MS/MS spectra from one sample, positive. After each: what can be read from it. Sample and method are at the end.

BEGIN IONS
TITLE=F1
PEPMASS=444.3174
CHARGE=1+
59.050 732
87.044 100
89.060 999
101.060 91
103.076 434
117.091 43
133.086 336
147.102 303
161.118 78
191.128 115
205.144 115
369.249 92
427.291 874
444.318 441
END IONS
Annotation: C20H46NO9+; most likely C20H42O9 as [M+NH4]+. No structure assigned. Likely class: Organooxygen compounds. Confidence 0.91. Eluted at 240 s.

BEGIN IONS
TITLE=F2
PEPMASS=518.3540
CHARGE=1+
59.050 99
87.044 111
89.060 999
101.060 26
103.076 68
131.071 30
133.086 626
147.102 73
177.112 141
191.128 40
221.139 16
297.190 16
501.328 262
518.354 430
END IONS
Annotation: C23H52NO11+; most likely C23H48O11 as [M+NH4]+. No structure assigned. Likely class: Organooxygen compounds. Confidence 0.96. Eluted at 244 s.

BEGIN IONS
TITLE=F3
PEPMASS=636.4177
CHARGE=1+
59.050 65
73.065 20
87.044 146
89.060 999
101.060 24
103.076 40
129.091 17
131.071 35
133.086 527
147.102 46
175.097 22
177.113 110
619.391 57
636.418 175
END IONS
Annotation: C28H62NO14+; most likely C28H58O14 as [M+NH4]+. No structure assigned. Likely class: Organooxygen compounds. Confidence 0.93. Eluted at 244 s.
Candidates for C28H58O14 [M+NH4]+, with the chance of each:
  0.19 CCOCCOCCOCCOCCOCCOCCOCCOCCOCCOCCOCCOCCOCCO
  0.13 OCCOCCOCCOCCOCCOCCOCCCCOCCOCCOCCOCCOCCOCCO (in silico)
  0.68 none of these

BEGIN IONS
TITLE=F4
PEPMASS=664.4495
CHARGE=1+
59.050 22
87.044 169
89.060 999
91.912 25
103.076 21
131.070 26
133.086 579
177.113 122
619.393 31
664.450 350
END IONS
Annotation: C30H66NO14+; most likely C30H62O14 as [M+NH4]+. No structure assigned. Likely class: Organooxygen compounds. Confidence 0.96. Eluted at 245 s.

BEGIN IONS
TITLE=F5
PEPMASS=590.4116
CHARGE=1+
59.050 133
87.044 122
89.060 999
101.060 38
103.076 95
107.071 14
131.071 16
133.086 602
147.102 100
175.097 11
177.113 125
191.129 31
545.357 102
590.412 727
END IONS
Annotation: C27H60NO12+; most likely C27H56O12 as [M+NH4]+. No structure assigned. Likely class: Organooxygen compounds. Confidence 0.93. Eluted at 248 s.

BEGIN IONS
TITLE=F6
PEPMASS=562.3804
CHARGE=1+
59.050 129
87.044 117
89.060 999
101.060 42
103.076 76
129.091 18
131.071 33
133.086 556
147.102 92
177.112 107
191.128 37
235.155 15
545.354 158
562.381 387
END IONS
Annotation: C25H56NO12+; most likely C25H52O12 as [M+NH4]+. No structure assigned. Likely class: Organooxygen compounds. Confidence 0.98. Eluted at 249 s.
Candidates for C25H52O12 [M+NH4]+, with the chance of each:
  0.06 CC(C)OCCOCCOCCOCCOCCOCCOCCOCCOCCOCCOCCO
  0.05 CCOCCOCCOCCOCCOCCOCCOCCOCCOCCOCCOCCOC
  0.04 CC(COCCOCCOCCOCCOCCO)OCC(C)OCC(C)OCCOCCOCCO (in silico)
  0.85 none of these

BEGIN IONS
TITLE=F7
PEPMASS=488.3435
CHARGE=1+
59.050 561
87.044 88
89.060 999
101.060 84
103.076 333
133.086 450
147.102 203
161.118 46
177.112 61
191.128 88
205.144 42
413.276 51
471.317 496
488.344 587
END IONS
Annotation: C22H50NO10+; most likely C22H46O10 as [M+NH4]+. No structure assigned. Likely class: Organooxygen compounds. Confidence 0.97. Eluted at 250 s.
Candidates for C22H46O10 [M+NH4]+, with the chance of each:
  0.28 CCCOCCOCCOCCOCCOCCOCCOCCOCCOCCOC
  0.11 COCCOCCOCCOCCOCCOCCOCCOCCOCCOC(C)C
  0.61 none of these

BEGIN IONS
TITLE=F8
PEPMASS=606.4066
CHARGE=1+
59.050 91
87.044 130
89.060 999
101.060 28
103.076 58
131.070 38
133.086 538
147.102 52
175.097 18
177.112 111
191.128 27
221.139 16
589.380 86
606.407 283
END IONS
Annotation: C27H60NO13+; most likely C27H56O13 as [M+NH4]+. No structure assigned. Likely class: Organooxygen compounds. Confidence 0.99. Eluted at 259 s.

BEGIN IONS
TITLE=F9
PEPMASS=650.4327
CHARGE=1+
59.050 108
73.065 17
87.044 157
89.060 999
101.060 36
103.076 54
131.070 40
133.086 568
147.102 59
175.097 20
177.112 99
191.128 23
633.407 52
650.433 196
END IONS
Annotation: C29H64NO14+; most likely C29H60O14 as [M+NH4]+. No structure assigned. Likely class: Organooxygen compounds. Confidence 0.92. Eluted at 263 s.

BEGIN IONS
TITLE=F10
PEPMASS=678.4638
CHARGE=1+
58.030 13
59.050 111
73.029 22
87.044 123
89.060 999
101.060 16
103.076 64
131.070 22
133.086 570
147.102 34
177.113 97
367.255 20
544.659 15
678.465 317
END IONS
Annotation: C31H68NO14+; most likely C31H64O14 as [M+NH4]+. No structure assigned. Likely class: Organooxygen compounds. Confidence 0.94. Eluted at 264 s.

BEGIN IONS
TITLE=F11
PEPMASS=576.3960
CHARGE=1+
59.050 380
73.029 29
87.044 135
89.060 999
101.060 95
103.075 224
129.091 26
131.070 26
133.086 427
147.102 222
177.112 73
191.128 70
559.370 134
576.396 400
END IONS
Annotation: C26H58NO12+; most likely C26H54O12 as [M+NH4]+. No structure assigned. Likely class: Organooxygen compounds. Confidence 0.97. Eluted at 266 s.
Candidates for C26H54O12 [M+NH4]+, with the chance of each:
  0.21 COCCOCCOCCOCCOCCOCCOCCOCCOCCOCCOCCOC(C)C
  0.09 CCCOCCOCCOCCOCCOCCOCCOCCOCCOCCOCCOCCOC
  0.04 CCCOCCOCCOCCOCC(COCCOCCOCCOC)OCCOCCOCCOC
  0.66 none of these

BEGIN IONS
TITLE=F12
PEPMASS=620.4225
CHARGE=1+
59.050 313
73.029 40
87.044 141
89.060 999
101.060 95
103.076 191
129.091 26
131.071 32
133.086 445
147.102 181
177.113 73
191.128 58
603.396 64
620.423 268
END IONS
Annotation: C28H62NO13+; most likely C28H58O13 as [M+NH4]+. No structure assigned. Likely class: Organooxygen compounds. Confidence 0.97. Eluted at 273 s.

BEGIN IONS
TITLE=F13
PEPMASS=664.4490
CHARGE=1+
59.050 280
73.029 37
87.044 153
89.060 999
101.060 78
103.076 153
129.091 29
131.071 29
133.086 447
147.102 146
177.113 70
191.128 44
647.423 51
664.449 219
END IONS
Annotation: C30H66NO14+; most likely C30H62O14 as [M+NH4]+. No structure assigned. Likely class: Organooxygen compounds. Confidence 0.97. Eluted at 279 s.

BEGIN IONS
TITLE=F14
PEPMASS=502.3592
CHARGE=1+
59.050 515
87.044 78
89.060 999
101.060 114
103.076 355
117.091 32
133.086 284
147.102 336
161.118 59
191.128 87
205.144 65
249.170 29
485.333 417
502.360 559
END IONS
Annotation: C23H52NO10+; most likely C23H48O10 as [M+NH4]+. No structure assigned. Likely class: Organooxygen compounds. Confidence 0.97. Eluted at 280 s.
Candidates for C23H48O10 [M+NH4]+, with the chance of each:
  0.20 CCCCOCCOCCOCCOCCOCCOCCOCCOCCOCCOC
  0.80 none of these

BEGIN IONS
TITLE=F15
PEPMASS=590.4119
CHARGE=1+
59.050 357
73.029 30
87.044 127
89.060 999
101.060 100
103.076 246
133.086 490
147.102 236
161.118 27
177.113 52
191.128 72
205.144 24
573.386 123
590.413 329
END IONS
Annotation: C27H60NO12+; most likely C27H56O12 as [M+NH4]+. No structure assigned. Likely class: Organooxygen compounds. Confidence 0.95. Eluted at 293 s.

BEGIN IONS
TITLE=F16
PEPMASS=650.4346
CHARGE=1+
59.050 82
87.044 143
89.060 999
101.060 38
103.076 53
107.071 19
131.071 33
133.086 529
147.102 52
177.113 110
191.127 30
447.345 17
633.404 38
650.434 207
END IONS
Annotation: C29H64NO14+; most likely C29H60O14 as [M+NH4]+. No structure assigned. Likely class: Organooxygen compounds. Confidence 0.92. Eluted at 296 s.

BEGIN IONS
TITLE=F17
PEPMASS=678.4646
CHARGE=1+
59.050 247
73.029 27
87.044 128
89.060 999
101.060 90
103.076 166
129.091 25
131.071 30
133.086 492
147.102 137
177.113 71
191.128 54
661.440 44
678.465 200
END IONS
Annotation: C31H68NO14+; most likely C31H64O14 as [M+NH4]+. No structure assigned. Likely class: Organooxygen compounds. Confidence 0.95. Eluted at 303 s.

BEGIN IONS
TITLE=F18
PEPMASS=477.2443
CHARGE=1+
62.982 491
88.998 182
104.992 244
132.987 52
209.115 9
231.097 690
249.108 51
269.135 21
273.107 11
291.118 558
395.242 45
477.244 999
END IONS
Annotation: Unassigned. Eluted at 521 s.

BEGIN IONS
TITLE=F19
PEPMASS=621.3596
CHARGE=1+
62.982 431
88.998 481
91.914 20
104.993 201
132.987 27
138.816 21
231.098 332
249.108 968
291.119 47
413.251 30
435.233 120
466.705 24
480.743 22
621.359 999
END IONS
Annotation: No annotation. Eluted at 554 s.

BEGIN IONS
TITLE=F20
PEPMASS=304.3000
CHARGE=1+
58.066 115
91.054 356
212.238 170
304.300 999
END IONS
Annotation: Benzododecinium, CCCCCCCCCCCC[N+](C)(C)Cc1ccccc1 or a close isomer (C21H38N, [M]+). Likely class: Benzene and substituted derivatives. Confidence 0.97. Eluted at 558 s.
Candidates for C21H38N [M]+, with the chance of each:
  0.97 Benzododecinium, CCCCCCCCCCCC[N+](C)(C)Cc1ccccc1
  0.03 none of these

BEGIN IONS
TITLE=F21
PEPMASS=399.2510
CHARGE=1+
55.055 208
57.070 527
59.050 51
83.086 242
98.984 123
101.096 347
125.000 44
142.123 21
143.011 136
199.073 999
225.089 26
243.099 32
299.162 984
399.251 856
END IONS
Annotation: Putatively Tri(butoxyethyl)phosphate (C18H39O7P, [M+H]+): CCCCOCCOP(=O)(OCCOCCCC)OCCOCCCC. (Organic phosphoric acids and derivatives). Eluted at 563 s.

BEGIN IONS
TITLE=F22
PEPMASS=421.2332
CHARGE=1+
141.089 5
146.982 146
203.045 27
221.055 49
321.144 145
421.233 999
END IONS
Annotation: C18H39NaO7P+; most likely C18H39O7P as [M+Na]+. No structure assigned. Likely class: Organic phosphoric acids and derivatives. Confidence 1.00. Eluted at 565 s.
Candidates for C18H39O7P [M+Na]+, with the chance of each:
  0.17 Tri(butoxyethyl)phosphate, CCCCOCCOP(=O)(OCCOCCCC)OCCOCCCC
  0.83 none of these

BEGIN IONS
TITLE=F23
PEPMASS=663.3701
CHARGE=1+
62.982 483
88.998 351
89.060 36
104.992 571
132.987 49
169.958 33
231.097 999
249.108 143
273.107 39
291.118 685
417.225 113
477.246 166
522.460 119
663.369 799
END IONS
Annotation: Unknown. Eluted at 574 s.

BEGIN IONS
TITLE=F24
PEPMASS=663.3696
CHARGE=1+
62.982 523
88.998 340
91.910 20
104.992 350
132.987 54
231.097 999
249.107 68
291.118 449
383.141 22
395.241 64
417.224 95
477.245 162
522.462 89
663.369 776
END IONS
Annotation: Unassigned. Eluted at 582 s.

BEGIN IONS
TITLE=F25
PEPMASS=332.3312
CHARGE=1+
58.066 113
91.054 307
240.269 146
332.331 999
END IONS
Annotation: Benzyl-dimethyl-tetradecylammonium, CCCCCCCCCCCCCC[N+](C)(C)Cc1ccccc1 or a close isomer (C23H42N, [M]+). Likely class: Benzene and substituted derivatives. Confidence 0.97. Eluted at 596 s.
Candidates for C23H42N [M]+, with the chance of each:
  0.97 Benzyl-dimethyl-tetradecylammonium, CCCCCCCCCCCCCC[N+](C)(C)Cc1ccccc1
  0.03 none of these

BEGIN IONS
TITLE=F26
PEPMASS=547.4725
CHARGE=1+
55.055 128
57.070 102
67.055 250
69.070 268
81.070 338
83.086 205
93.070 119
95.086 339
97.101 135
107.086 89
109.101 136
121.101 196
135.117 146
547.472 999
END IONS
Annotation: C35H63O4+; most likely C35H64O5 as [M+H-H2O]+. No structure assigned. Likely class: Glycerolipids. Confidence 0.95. Eluted at 600 s.

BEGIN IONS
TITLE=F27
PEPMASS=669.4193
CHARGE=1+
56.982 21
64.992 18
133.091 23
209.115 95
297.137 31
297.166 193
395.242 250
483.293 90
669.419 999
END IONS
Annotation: No confident match or formula. Eluted at 602 s.

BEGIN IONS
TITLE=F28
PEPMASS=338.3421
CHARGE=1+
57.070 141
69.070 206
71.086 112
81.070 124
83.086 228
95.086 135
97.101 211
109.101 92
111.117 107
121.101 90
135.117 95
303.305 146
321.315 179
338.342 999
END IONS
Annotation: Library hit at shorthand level: FA 22:1 amide | C22H43NO | [M+H]+. Compound class: fatty acid amide. Eluted at 630 s.

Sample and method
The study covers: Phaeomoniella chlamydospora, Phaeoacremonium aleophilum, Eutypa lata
Instrument: Q Exactive
Sample: material: fungal culture extract
Title: Fungal Siderophores
